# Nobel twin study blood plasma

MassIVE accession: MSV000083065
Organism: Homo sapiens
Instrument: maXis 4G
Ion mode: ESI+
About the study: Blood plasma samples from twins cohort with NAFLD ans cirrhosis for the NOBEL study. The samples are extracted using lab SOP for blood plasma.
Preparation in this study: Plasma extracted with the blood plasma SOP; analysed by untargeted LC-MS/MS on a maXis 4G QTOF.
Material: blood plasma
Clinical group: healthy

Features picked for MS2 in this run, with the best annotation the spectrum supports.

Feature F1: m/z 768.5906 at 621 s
86.097 4 C5H12N+
124.999 6 C2H6O4P+
166.066 1
184.073 100
185.076 3
463.331 1
752.529 1
768.588 11 precursor
Lipid: PC O-36:4 (C44H82NO7P, [M+H]+).

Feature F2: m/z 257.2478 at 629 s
83.086 7 C6H11+ (C10H22O2 lost)
85.101 17 C6H13+ (C10H20O2 lost)
89.060 25
97.064 4 C6H9O+ (C10H24O lost)
103.076 11 C5H11O2+ (C11H22 lost)
107.086 3 C8H11+ (C8H22O2 lost)
109.101 4 C8H13+ (C8H20O2 lost)
111.080 5 C7H11O+ (C9H22O lost)
117.089 6
125.098 4
145.121 4 C8H17O2+ (C8H16 lost)
149.135 5
171.138 3 C10H19O2+ (C6H14 lost)
187.169 5 C11H23O2+ (C5H10 lost)
201.178 5
215.206 4
219.207 3
257.248 100 precursor
Ion formula C16H33O2+; adduct and structure open.
Ranked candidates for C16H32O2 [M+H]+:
  0.25 Methyl pentadecanoate, CCCCCCCCCCCCCCC(=O)OC
  0.03 Ethyl myristate, CCCCCCCCCCCCCC(=O)OCC
  0.72 something else

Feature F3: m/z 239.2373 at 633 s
79.055 5 C6H7+ (C10H24O lost)
81.070 53 C6H9+ (C10H22O lost)
82.075 5
83.086 27 C6H11+ (C10H20O lost)
85.101 62 C6H13+ (C10H18O lost)
86.104 8
95.086 100 C7H11+ (C9H20O lost)
96.088 10
97.102 9 C7H13+ (C9H18O lost)
98.069 5
99.117 9 C7H15+ (C9H16O lost)
109.102 62 C8H13+ (C8H18O lost)
123.081 13
123.118 29
125.137 6
156.992 12
167.991 5
239.236 17 precursor
Ion formula C16H31O+; adduct and structure open. Class: Fatty Acyls.

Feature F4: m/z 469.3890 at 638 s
83.086 8 C6H11+
85.029 21 C4H5O2+
97.101 7 C7H13+
103.039 7 C4H7O3+
121.101 8 C9H13+
135.117 9 C10H15+
291.232 39
292.238 9
309.245 12
349.348 19 C24H45O+ (C4H8O4 lost)
367.358 21 C24H47O2+ (C4H6O3 lost)
397.349 12
415.358 93 C28H47O2+ (3 H2O lost)
416.361 30
433.369 100 C28H49O3+ (2 H2O lost)
434.372 27
451.379 7 C28H51O4+ (H2O lost)
469.387 16 precursor
Best ion formula, uncertain: C28H53O5+.

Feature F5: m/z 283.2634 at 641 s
81.070 27 C6H9+
83.085 40 C6H11+
85.102 48 C6H13+ (C12H22O2 lost)
93.070 28 C7H9+ (C11H26O2 lost)
95.085 26 C7H11+ (C11H24O2 lost)
97.065 31 C6H9O+ (C12H26O lost)
97.101 47 C7H13+ (C11H22O2 lost)
109.101 35 C8H13+ (C10H22O2 lost)
125.095 25 C8H13O+ (C10H22O lost)
135.117 36 C10H15+ (C8H20O2 lost)
139.112 36 C9H15O+ (C9H20O lost)
149.132 40 C11H17+ (C7H18O2 lost)
153.128 35 C10H17O+ (C8H18O lost)
163.147 29
167.142 29 C11H19O+ (C7H16O lost)
177.164 27
247.242 100 C18H31+ (2 H2O lost)
265.252 92 C18H33O+ (H2O lost)
Ion formula C18H35O2+; adduct and structure open.

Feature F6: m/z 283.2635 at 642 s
83.086 44 C6H11+
85.101 42 C6H13+ (C12H22O2 lost)
95.086 28 C7H11+ (C11H24O2 lost)
97.065 28 C6H9O+ (C12H26O lost)
97.101 48 C7H13+ (C11H22O2 lost)
121.101 35 C9H13+ (C9H22O2 lost)
125.096 27 C8H13O+ (C10H22O lost)
135.117 41 C10H15+ (C8H20O2 lost)
139.112 36 C9H15O+ (C9H20O lost)
149.132 45 C11H17+ (C7H18O2 lost)
153.128 39 C10H17O+ (C8H18O lost)
163.150 39
167.143 26 C11H19O+ (C7H16O lost)
177.163 24
181.158 27 C12H21O+ (C6H14O lost)
247.242 100 C18H31+ (2 H2O lost)
265.253 89 C18H33O+ (H2O lost)
266.254 24
Ion formula C18H35O2+; adduct and structure open.

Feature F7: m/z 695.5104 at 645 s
81.068 1
86.096 7 C5H12N+
146.982 18 C2H5NaO4P+
147.985 1
184.074 3
262.253 2
472.452 2 C32H58NO+
473.456 1
490.455 1
512.443 52 C32H59NNaO2+ (C5H14NO4P lost)
513.448 19
514.451 3
515.456 1
636.437 22 C34H64NNaO6P+ (C3H9N lost)
637.441 9
638.438 2
692.480 1
695.511 100 precursor
Likely formula C37H73N2O6P ([M+Na]+, ion C37H73N2NaO6P+).

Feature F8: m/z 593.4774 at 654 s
81.070 30 C6H9+
95.085 24 C7H11+
97.101 16 C7H13+
121.102 25 C9H13+
133.102 15 C10H13+
147.117 18 C11H15+
203.128 24 C10H19O4+
277.213 16
279.233 100 C18H31O2+
401.346 18
435.344 25
539.455 17
557.457 42 C36H61O4+ (2 H2O lost)
558.456 15
573.453 14
575.469 40 C36H63O5+ (H2O lost)
577.479 15
591.460 25
Ion formula C36H65O6+; adduct and structure open.

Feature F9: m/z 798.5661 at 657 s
86.096 2
125.000 6 C2H6O4P+
184.073 100
185.077 6
778.538 3
779.542 2
780.554 32 C44H79NO8P+ (H2O lost)
781.558 17
782.562 5
783.558 1
794.605 3
795.612 3
796.612 1
798.569 5 precursor
[M+H]+ of PC 36:4;O, C44H80NO9P.

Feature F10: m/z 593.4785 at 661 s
81.070 20 C6H9+
95.086 17 C7H11+
203.128 16 C10H19O4+
279.231 58 C18H31O2+
280.235 14
305.253 13
389.343 19
401.343 16
403.359 22 C27H47O2+ (C9H18O4 lost)
435.346 25 C27H47O4+ (C9H18O2 lost)
539.450 14
557.457 66 C36H61O4+ (2 H2O lost)
558.460 26
575.467 100 C36H63O5+ (H2O lost)
576.472 37
590.445 21
591.464 14
593.477 14 precursor
Ion formula C36H65O6+; adduct and structure open.

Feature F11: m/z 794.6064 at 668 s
86.097 3
125.000 8 C2H6O4P+
184.074 100
185.077 7
186.077 1
778.537 14
779.541 7
780.553 12
781.555 5
790.550 1
794.607 4 precursor
[M+H]+ of PC O-38:5, C46H84NO7P (rule-based lipid annotation).

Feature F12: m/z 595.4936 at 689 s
81.069 21 C6H9+
97.102 20 C7H13+
121.101 36 C9H13+
139.111 22 C9H15O+
169.122 22 C10H17O2+
203.127 29
277.217 24 C18H29O2+
279.233 34
391.357 45 C26H47O2+
403.356 21 C27H47O2+ (C9H20O4 lost)
405.373 42 C27H49O2+ (C9H18O4 lost)
435.348 47 C27H47O4+ (C9H20O2 lost)
559.475 99
560.475 36
577.484 100 C36H65O5+ (H2O lost)
578.488 42
592.469 26
593.479 22
Ion formula C36H67O6+; adduct and structure open.

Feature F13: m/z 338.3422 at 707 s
81.069 5 C6H9+
83.085 8 C6H11+
95.085 6 C7H11+
97.102 11 C7H13+
100.076 6 C5H10NO+
109.101 4 C8H13+
111.082 5
111.116 5 C8H15+
114.091 4 C6H12NO+
121.102 5 C9H13+
123.117 4 C9H15+
125.097 4 C8H13O+
135.116 7
149.133 4 C11H17+ (C11H27NO lost)
303.304 9
321.315 19 C22H41O+ (NH3 lost)
322.320 5
338.342 100 precursor
Likely formula C22H43NO ([M+H]+, ion C22H44NO+). Class: Fatty Acyls.

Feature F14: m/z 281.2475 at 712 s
81.070 63 C6H9+
83.086 69 C6H11+ (C12H22O2 lost)
91.055 19 C7H7+ (C11H26O2 lost)
95.085 100 C7H11+ (C11H22O2 lost)
97.099 27
107.085 24 C8H11+ (C10H22O2 lost)
109.102 79
111.116 47
123.118 50
125.132 24 C9H17+ (C9H16O2 lost)
127.082 13
141.127 34 C9H17O+ (C9H16O lost)
161.130 15
165.124 30
203.177 17
245.227 61 C18H29+ (2 H2O lost)
263.237 50 C18H31O+ (H2O lost)
264.245 24
Ion formula C18H33O2+; adduct and structure open.

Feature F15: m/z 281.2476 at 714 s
81.070 100 C6H9+
83.087 56
93.068 33
95.087 67
97.101 71 C7H13+ (C11H20O2 lost)
105.069 31 C8H9+ (C10H24O2 lost)
107.086 39 C8H11+ (C10H22O2 lost)
109.101 78 C8H13+ (C10H20O2 lost)
119.085 43 C9H11+ (C9H22O2 lost)
121.101 54 C9H13+ (C9H20O2 lost)
133.102 49 C10H13+ (C8H20O2 lost)
141.128 28 C9H17O+ (C9H16O lost)
147.114 41
155.140 32
179.142 44
245.226 87 C18H29+ (2 H2O lost)
263.234 50
281.246 68 precursor
Ion formula C18H33O2+; adduct and structure open.

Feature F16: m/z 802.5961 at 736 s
86.097 2
125.000 5 C2H6O4P+
184.074 100
185.077 7
186.078 1
781.556 1
782.572 7
783.575 3
784.586 27 C44H83NO8P+ (H2O lost)
785.590 15
786.593 3
798.564 1
799.571 2
800.585 2
802.599 1 precursor
[M+H]+ of PC 36:2;O, C44H84NO9P.

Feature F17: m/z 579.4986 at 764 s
81.069 13 C6H9+
83.085 16 C6H11+
109.098 15
165.131 15
266.293 13
279.234 31
293.249 13 C19H33O2+
401.340 13
405.364 19
407.389 13 C27H51O2+ (C9H16O3 lost)
419.351 16 C27H47O3+ (C9H20O2 lost)
515.490 23
543.478 26 C36H63O3+ (2 H2O lost)
545.494 13
559.469 51
560.486 19
561.489 100 C36H65O4+ (H2O lost)
562.495 62 C36H66O4+•
Ion formula C36H67O5+; adduct and structure open.

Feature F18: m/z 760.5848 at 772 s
86.096 3
125.000 5 C2H6O4P+
184.074 100
185.077 7
186.079 2
623.504 3
757.545 1
758.576 4
760.585 19 precursor
phosphatidylcholine; PC 34:1; C42H82NO8P; [M+H]+.

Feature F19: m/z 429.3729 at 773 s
83.086 2
137.097 2 C9H13O+
149.096 4 C10H13O+
163.112 9 C11H15O+
165.091 43 C10H13O2+
166.095 5
175.112 3 C12H15O+
177.090 6 C11H13O2+
177.129 2
189.127 2 C13H17O+
191.108 5 C12H15O2+
205.123 8 C13H17O2+
219.137 3
233.153 2
275.203 2
289.221 2
411.363 2 C29H47O+ (H2O lost)
429.373 100 precursor
Ion formula C29H49O2+; adduct and structure open. Class: Prenol lipids.

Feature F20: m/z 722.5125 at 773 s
93.071 7
95.087 7
109.099 7
124.999 8 C2H6O4P+
144.095 7
171.121 9
184.074 74
201.165 7 C15H21+
266.285 8 C18H36N+
279.279 7
359.260 100 C26H33N+•
360.268 19 C19H39NO3P+
364.264 34 C25H34NO+
365.269 7
581.494 13 C39H65O3+ (C2H8NO4P lost)
582.498 17
719.577 12
722.513 29 precursor
Ion formula C41H73NO7P+; adduct and structure open.

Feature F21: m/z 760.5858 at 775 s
81.069 2
85.102 2
86.097 3
95.086 1
125.000 7 C2H6O4P+
131.088 2
166.063 2
184.073 100
185.077 8
186.077 2
282.280 1
623.504 26 C41H67O4+ (CH16NO4P lost)
624.509 6
757.540 1
758.571 4
760.584 18 precursor
Lipid: PC 34:1 (C42H82NO8P, [M+H]+).

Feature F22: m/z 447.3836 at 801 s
95.083 7
107.086 5 C8H11+
125.097 6 C8H13O+
135.079 21
136.092 6
139.075 10 C8H11O2+
153.092 8
163.075 28 C10H11O2+
165.092 100 C10H13O2+
166.095 10
181.086 18 C10H13O3+
184.076 4
191.101 5
205.121 13
401.379 9
429.372 44 C29H49O2+ (H2O lost)
430.377 20
447.385 67 precursor
Likely formula C29H50O3 ([M+H]+, ion C29H51O3+).
Ranked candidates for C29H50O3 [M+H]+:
  0.49 Tocopherylquinone, CC1=C(C)C(=O)C(CCC(C)(O)CCCC(C)CCCC(C)CCCC(C)C)=C(C)C1=O
  0.08 CC1=C(C)C2(O)OC(C)(CCCC(C)CCCC(C)CCCC(C)C)CCC2=C(C)C1=O
  0.07 Cc1c(O)c(C)c2c(c1CO)OC(C)(CCCC(C)CCCC(C)CCCC(C)C)CC2
  0.04 CC1=C(C)C(=O)C2(CCC(C)CCCC(C)CCCC(C)CCCC(C)C)OC2(C)C1=O
  0.03 CC1=C(C)C2=C(CCC(C)(CCCC(C)CCCC(C)CCCC(C)C)O2)C(C)(O)C1=O
  0.29 something else

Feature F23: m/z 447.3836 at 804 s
107.086 7 C8H11+
135.081 35 C9H11O+
137.096 6 C9H13O+
139.077 8
149.097 3
153.093 5
163.075 32 C10H11O2+
163.113 4
165.091 100 C10H13O2+
166.095 13
177.090 4
179.107 4
181.087 10
205.122 6 C13H17O2+
402.386 3
429.373 65 C29H49O2+ (H2O lost)
430.379 18
447.383 93 precursor
Ion formula C29H51O3+; adduct and structure open.

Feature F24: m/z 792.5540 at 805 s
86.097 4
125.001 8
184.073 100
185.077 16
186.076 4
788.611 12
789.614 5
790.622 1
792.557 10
Ion formula C45H79NO8P+; adduct and structure open. Class: Glycerophospholipids.

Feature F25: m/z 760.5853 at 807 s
86.097 4 C5H12N+
97.100 2
104.104 2
121.103 1
125.000 5 C2H6O4P+
166.063 1
183.102 1
184.074 100
185.079 6
186.076 1
339.283 1
623.496 2
625.519 5
757.355 1
757.432 1
757.628 1
758.580 6
760.584 25 precursor
Fragments are those of a phosphatidylcholine. Mass fits PC 34:1, C42H82NO8P, as [M+H]+.

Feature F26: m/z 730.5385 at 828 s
86.097 2
124.999 5 C2H6O4P+
166.065 1
184.074 100
185.077 5
730.539 47 precursor
Lipid: PC 32:2 (C40H76NO8P, [M+H]+).

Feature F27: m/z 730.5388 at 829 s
86.096 2
125.000 4 C2H6O4P+
166.062 1
184.074 100
185.076 6
186.075 1
730.538 45 precursor
[M+H]+ of PC 32:2, C40H76NO8P (rule-based lipid annotation).

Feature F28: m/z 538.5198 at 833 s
81.071 4
224.242 4
236.239 9
252.268 24 C17H34N+
256.266 5
264.269 100 C18H34N+
265.270 17
282.280 39 C18H36NO+
283.282 9
300.301 5
312.159 5
397.798 4
502.502 7
503.508 5
520.507 50
521.515 30
522.512 4
536.495 4
Head-group and chain ions give ceramide: Cer 18:1;O2/16:0, C34H67NO3, [M+H]+.

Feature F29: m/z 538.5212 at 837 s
89.060 16
221.076 23
234.162 12
236.238 33 C16H30N+
247.209 13
264.268 100 C18H34N+
265.273 33
282.280 100 C18H36NO+
283.283 24
299.311 25
305.297 14
489.815 14
490.820 20
495.919 12
520.513 60
521.518 22
536.307 26
536.807 14
Lipid: Cer 34:1;O2 (C34H67NO3, [M+H]+).
